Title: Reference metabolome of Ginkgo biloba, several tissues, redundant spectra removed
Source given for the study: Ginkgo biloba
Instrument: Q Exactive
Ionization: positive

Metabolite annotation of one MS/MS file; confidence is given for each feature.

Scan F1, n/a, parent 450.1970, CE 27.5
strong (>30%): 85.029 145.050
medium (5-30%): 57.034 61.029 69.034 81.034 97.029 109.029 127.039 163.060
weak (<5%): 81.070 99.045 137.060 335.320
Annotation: C19H32NO11+; most likely C19H28O11 as [M+NH4]+. No structure assigned. Estimated probability 0.99.
Peaks:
  57.034 C3H5O+
  61.029 C2H5O2+
  69.034 C4H5O+
  81.034 C5H5O+
  81.070 C6H9+
  85.029 C4H5O2+
  97.029 C5H5O2+
  109.029 C6H5O2+
  127.039 C6H7O3+
  137.060 C8H9O2+
  145.050 C6H9O4+
  163.060 C6H11O5+

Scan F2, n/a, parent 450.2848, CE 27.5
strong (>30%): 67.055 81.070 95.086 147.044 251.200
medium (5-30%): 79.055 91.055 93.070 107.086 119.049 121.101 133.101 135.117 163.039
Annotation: C25H40NO6+; most likely C25H36O6 as [M+NH4]+. No structure assigned. Estimated probability 0.96.
Peaks:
  67.055 C5H7+
  79.055 C6H7+
  81.070 C6H9+
  91.055 C7H7+
  93.070 C7H9+
  95.086 C7H11+
  107.086 C8H11+
  119.049 C8H7O+
  121.101 C9H13+
  133.101 C10H13+
  135.117 C10H15+
  147.044 C9H7O2+
  163.039 C9H7O3+
  251.200 C16H27O2+

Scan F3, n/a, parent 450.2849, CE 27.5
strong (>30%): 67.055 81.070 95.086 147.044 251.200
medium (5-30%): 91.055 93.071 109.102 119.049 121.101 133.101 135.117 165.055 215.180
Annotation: C25H40NO6+; most likely C25H36O6 as [M+NH4]+. No structure assigned. Estimated probability 0.97.
Peaks:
  67.055 C5H7+
  81.070 C6H9+
  91.055 C7H7+
  93.071 C7H9+
  95.086 C7H11+
  109.102 C8H13+
  119.049 C8H7O+
  121.101 C9H13+
  133.101 C10H13+
  135.117 C10H15+
  147.044 C9H7O2+
  165.055 C9H9O3+
  215.180 C16H23+
  251.200 C16H27O2+

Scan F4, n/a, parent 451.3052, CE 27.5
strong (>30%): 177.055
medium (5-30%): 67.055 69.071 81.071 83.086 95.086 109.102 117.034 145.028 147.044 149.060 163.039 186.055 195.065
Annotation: The ion is C26H43O6+. Estimated probability 0.99.
Peaks:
  67.055 C5H7+
  69.071 C5H9+
  81.071 C6H9+
  83.086 C6H11+
  95.086 C7H11+
  109.102 C8H13+
  117.034 C8H5O+
  145.028 C9H5O2+
  147.044 C9H7O2+
  149.060 C9H9O2+
  163.039 C9H7O3+
  177.055 C10H9O3+
  195.065 C10H11O4+

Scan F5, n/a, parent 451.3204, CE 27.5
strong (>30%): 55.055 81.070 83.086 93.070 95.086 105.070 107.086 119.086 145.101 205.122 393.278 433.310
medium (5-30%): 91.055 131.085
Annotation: The ion is C30H43O3+. Estimated probability 0.98.
Peaks:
  55.055 C4H7+
  81.070 C6H9+
  83.086 C6H11+
  91.055 C7H7+
  93.070 C7H9+
  95.086 C7H11+
  105.070 C8H9+
  107.086 C8H11+
  119.086 C9H11+
  131.085 C10H11+
  145.101 C11H13+
  205.122 C13H17O2+
  393.278 C27H37O2+ loss of C3H6O
  433.310 C30H41O2+ loss of H2O

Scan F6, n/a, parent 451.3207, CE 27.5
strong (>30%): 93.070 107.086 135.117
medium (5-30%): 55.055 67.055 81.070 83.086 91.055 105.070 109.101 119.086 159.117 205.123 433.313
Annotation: The ion is C30H43O3+. Estimated probability 0.99.
Peaks:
  55.055 C4H7+
  67.055 C5H7+
  81.070 C6H9+
  83.086 C6H11+
  91.055 C7H7+
  93.070 C7H9+
  105.070 C8H9+
  107.086 C8H11+
  109.101 C8H13+
  119.086 C9H11+
  135.117 C10H15+
  159.117 C12H15+
  205.123 C13H17O2+

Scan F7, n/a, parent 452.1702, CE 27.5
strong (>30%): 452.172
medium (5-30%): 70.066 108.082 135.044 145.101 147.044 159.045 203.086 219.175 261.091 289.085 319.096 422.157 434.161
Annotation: Ion formula probably C25H26NO7+. Estimated probability 0.81.
Possible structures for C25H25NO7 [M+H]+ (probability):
  0.14 COC(=O)c1ccc(C2C(=C(O)c3ccc(OC)cc3)C(=O)C(=O)N2CC2CCCO2)cc1
  0.86 other
Peaks:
  70.066 C4H8N+
  108.082 C7H10N+
  135.044 C8H7O2+
  145.101 C11H13+
  147.044 C9H7O2+
  159.045 C10H7O2+
  203.086 C16H11+
  261.091 C18H13O2+
  289.085 C19H13O3+
  319.096 C20H15O4+
  434.161 C25H24NO6+ loss of H2O
  452.172 precursor

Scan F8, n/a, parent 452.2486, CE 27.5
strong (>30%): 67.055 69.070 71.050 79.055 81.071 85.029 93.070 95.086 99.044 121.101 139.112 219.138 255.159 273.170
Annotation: C20H38NO10+; most likely C20H34O10 as [M+NH4]+. No structure assigned. Estimated probability 0.98.
Peaks:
  67.055 C5H7+
  69.070 C5H9+
  71.050 C4H7O+
  79.055 C6H7+
  81.071 C6H9+
  85.029 C4H5O2+
  93.070 C7H9+
  95.086 C7H11+
  99.044 C5H7O2+
  121.101 C9H13+
  139.112 C9H15O+
  219.138 C14H19O2+
  255.159 C14H23O4+
  273.170 C14H25O5+
